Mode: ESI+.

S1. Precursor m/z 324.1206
324.121 (1000) [precursor] / 99.044 (468) [C5H7O2+] / 64.978 (71) / 258.032 (70) / 90.977 (70) / 91.888 (64) / 307.119 (62) [C17H18NNaO3+•] / 74.944 (48)
Assignment: Composition C17H19NNaO4+; not identified further. Class: Benzodioxoles. Another ion of the same compound would help confirm this. Estimated probability 0.97. tR 217 s.

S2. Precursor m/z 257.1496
130.050 (1000) [C5H8NO3+ from *C(CCC(N)=O)C(=O)O] / 144.066 (605) / 147.077 (340) [C5H11N2O3+ from *NC(CCC(N)=O)C(=O)O] / 84.044 (308) [C4H6NO+] / 129.066 (279) [C5H9N2O2+] / 257.150 (210) [precursor] / 111.081 (184) [C7H11O+ from *C(=O)C=CCCCC] / 128.107 (141) [C7H14NO+ from *NC(=O)C=CCCCC] / 240.123 (130) [C12H18NO4+] / 83.086 (114) [C6H11+ from *C=CCCCC] / 83.061 (112) [C4H7N2+] / 101.071 (98) [C4H9N2O+] / 143.082 (97) / 55.055 (84) [C4H7+] / 69.070 (68) [C5H9+] / 114.092 (56) / 131.053 (47) / 145.069 (44) / 239.064 (42) / 167.086 (34) / 211.144 (30) [C11H19N2O2+] / 241.126 (23)
Assignment: C12H20N2O4, [M+H]+, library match (level 2). SMILES OC(=O)C(CCC(N)=O)NC(=O)C=CCCCC. tR 157 s.

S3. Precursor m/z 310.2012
85.028 (1000) [C4H5O2+] / 310.201 (761) [precursor] / 167.107 (582) [C10H15O2+] / 251.128 (355) [C14H19O4+] / 149.096 (165) [C10H13O+] / 243.033 (104) / 121.101 (86) [C9H13+] / 123.042 (60) / 184.889 (55) / 79.054 (53) [C6H7+] / 163.073 (52) / 252.130 (51) / 90.977 (49) / 64.978 (45) / 80.948 (45) / 266.189 (44) / 195.099 (43) / 266.014 (41) / 90.118 (39) / 159.096 (38) / 58.943 (35) / 52.078 (35)
Assignment: Composition C17H28NO4+; not identified further. Estimated probability 1.00. tR 195 s.

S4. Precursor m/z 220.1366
203.111 (1000) [C10H19O2S+] / 125.096 (975) [C8H13O+] / 97.101 (647) [C7H13+] / 90.977 (579) / 143.107 (283) [C8H15O2+] / 83.086 (206) [C6H11+] / 61.011 (159) [C2H5S+] / 120.003 (152) / 107.085 (144) [C8H11+] / 146.019 (122) / 174.985 (116) / 178.123 (102) / 204.114 (90) / 55.055 (78) [C4H7+] / 98.104 (74) / 81.070 (69) [C6H9+] / 58.066 (68) [C3H8N+] / 69.034 (63) [C4H5O+] / 191.016 (63) / 187.082 (63) / 79.054 (63) [C6H7+]
Assignment: Composition C10H22NO2S+; not identified further. Estimated probability 0.96. tR 181 s.

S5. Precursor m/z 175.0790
69.070 (1000) [C5H9+] / 102.055 (475) / 128.951 (218) / 61.011 (199) [C2H5S+] / 125.003 (177) / 73.065 (170) [C4H9O+] / 106.992 (164) / 115.076 (150) [C6H11O2+] / 97.065 (98) [C6H9O+] / 158.003 (94) / 135.946 (93) / 56.050 (90) / 88.969 (60) [C2HO2S+] / 70.074 (58) / 146.961 (57) / 70.065 (51) / 55.935 (46) / 130.050 (46) / 97.008 (42) / 87.026 (39) / 158.961 (34) / 60.056 (33)
Assignment: Composition C8H15O2S+; not identified further. Another ion of the same compound would help confirm this. Estimated probability 0.93. tR 117 s.

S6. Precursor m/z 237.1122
195.102 (1000) [C11H15O3+] / 135.081 (312) [C9H11O+] / 177.091 (158) [C11H13O2+] / 90.977 (143) / 196.105 (123) / 213.923 (120) / 172.978 (81) / 193.086 (77) [C11H13O3+] / 179.107 (75) [C11H15O2+] / 237.111 (69) [precursor] / 95.086 (58) [C7H11+] / 86.096 (58) / 123.081 (54) [C8H11O+] / 191.107 (52) [C12H15O2+] / 107.086 (49) [C8H11+] / 183.913 (49) / 126.128 (45) / 149.096 (42) [C10H13O+] / 119.086 (42) [C9H11+] / 81.070 (41) [C6H9+] / 55.935 (38) / 102.055 (38)
Assignment: Composition C13H17O4+; not identified further. Estimated probability 0.98. tR 219 s.

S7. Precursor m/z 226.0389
114.037 (1000) [C5H8NS+] / 178.036 (362) [C6H12NOS2+] / 90.977 (329) / 163.940 (137) / 161.969 (115) / 119.053 (98) [C5H11OS+] / 162.041 (75) [C6H12NS2+] / 114.956 (62) / 71.991 (55) [C2H2NS+] / 55.055 (54) [C4H7+] / 115.964 (53) / 115.041 (52) / 117.980 (52) / 128.951 (49) / 143.959 (48) / 181.951 (39) / 123.081 (35) / 186.957 (31) / 158.964 (28) / 105.935 (27) / 163.965 (25) / 180.032 (23)
Assignment: Likely formula C7H15NOS3 ([M+H]+, ion C7H16NOS3+). Estimated probability 0.93. tR 158 s.
Structure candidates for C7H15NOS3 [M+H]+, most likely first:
  0.33 methyl N-(4-methylsulfinylbutyl)carbamodithioate, CSC(=S)NCCCCS(C)=O
  0.67 none of these

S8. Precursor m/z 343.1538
163.075 (1000) [C10H11O2+] / 105.034 (669) [C7H5O+] / 164.079 (102) / 106.037 (49) / 112.100 (46) / 89.060 (45) / 90.977 (40) / 95.086 (38) / 184.073 (35) / 111.117 (34) / 123.042 (32) / 141.183 (30) / 133.086 (29) / 133.833 (27) / 158.062 (27) / 123.081 (26) / 60.908 (23)
Assignment: Composition C20H23O5+; not identified further. Estimated probability 1.00. tR 334 s.

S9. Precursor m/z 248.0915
130.050 (1000) [C5H8NO3+] / 84.044 (339) [C4H6NO+] / 124.087 (316) / 91.054 (266) [C7H7+] / 136.076 (160) [C8H10NO+] / 102.055 (134) [C4H8NO2+] / 230.138 (72) / 125.090 (66) / 208.944 (61) / 137.080 (56) / 116.071 (53) [C5H10NO2+] / 132.066 (50) [C5H10NO3+] / 89.075 (44) / 87.965 (44) / 128.117 (44) / 224.928 (43) / 67.011 (36)
Assignment: Composition C13H14NO4+; not identified further. Estimated probability 0.97. tR 120 s.
Structure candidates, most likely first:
  0.30 N-Phenylacetylglutamic acid, O=C(O)CCC(NC(=O)Cc1ccccc1)C(=O)O as [M+H-H2O]+
  0.04 5-oxo-1-(2-phenylacetyl)pyrrolidine-2-carboxylic acid, O=C(O)C1CCC(=O)N1C(=O)Cc1ccccc1 as [M+H]+
  0.03 N-(2,6-dioxooxan-3-yl)-2-phenylacetamide, O=C(Cc1ccccc1)NC1CCC(=O)OC1=O as [M+H]+
  0.63 none of these

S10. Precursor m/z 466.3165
135.117 (1000) [C10H15+] / 79.054 (344) [C6H7+] / 125.060 (276) [C7H9O2+] / 93.070 (245) [C7H9+] / 139.076 (243) [C8H11O2+] / 195.139 (150) [C12H19O2+] / 177.128 (147) [C12H17O+] / 149.133 (145) [C11H17+] / 136.121 (124) / 217.122 (121) [C14H17O2+] / 107.085 (98) [C8H11+] / 133.102 (96) [C10H13+] / 83.049 (94) [C5H7O+] / 107.049 (87) [C7H7O+] / 57.070 (73) [C4H9+] / 69.070 (63) [C5H9+] / 153.091 (54) [C9H13O2+] / 159.117 (52) [C12H15+] / 135.081 (52) [C9H11O+] / 97.065 (50) [C6H9O+] / 235.133 (49) [C14H19O3+] / 121.065 (49) [C8H9O+]
Assignment: Composition C26H44NO6+; not identified further. Estimated probability 0.91. tR 309 s.

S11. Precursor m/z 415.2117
119.086 (1000) [C9H11+] / 76.040 (201) / 120.089 (87) / 64.978 (79) / 323.273 (79) / 90.977 (74) / 135.081 (67) [C9H11O+] / 107.086 (65) [C8H11+] / 271.206 (50) [C19H27O+] / 167.070 (46) [C9H11O3+] / 109.101 (43) [C8H13+] / 133.101 (42) [C10H13+] / 85.065 (39) / 111.044 (36) / 129.055 (36) / 173.133 (36) / 341.285 (36) / 91.888 (34) / 149.133 (33) / 215.180 (32) / 95.086 (31) / 121.101 (30)
Assignment: Composition C24H31O6+; not identified further. Estimated probability 0.96. tR 287 s.

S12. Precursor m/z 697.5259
86.097 (1000) [C5H12N+] / 146.982 (831) [C2H5NaO4P+] / 514.460 (459) [C32H61NNaO2+] / 515.463 (217) / 638.454 (167) [C34H66NNaO6P+] / 91.888 (102) / 87.100 (69) / 280.264 (65) [C18H34NO+] / 639.455 (65) / 679.285 (60) / 247.905 (55) / 359.437 (47) / 131.172 (45) / 173.987 (45) / 227.972 (43) / 80.912 (40) / 64.980 (38)
Assignment: Lipid SM 32:1;O2 (C37H75N2O6P, [M+Na]+); chains and positions are not fixed. Estimated probability 0.95. tR 387 s.

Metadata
Sample origin: Homo sapiens
Acquired on: Q Exactive
Study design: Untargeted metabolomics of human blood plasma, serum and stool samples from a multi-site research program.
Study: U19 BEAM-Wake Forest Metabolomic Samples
Tags: Serum, Plasma, Fecal
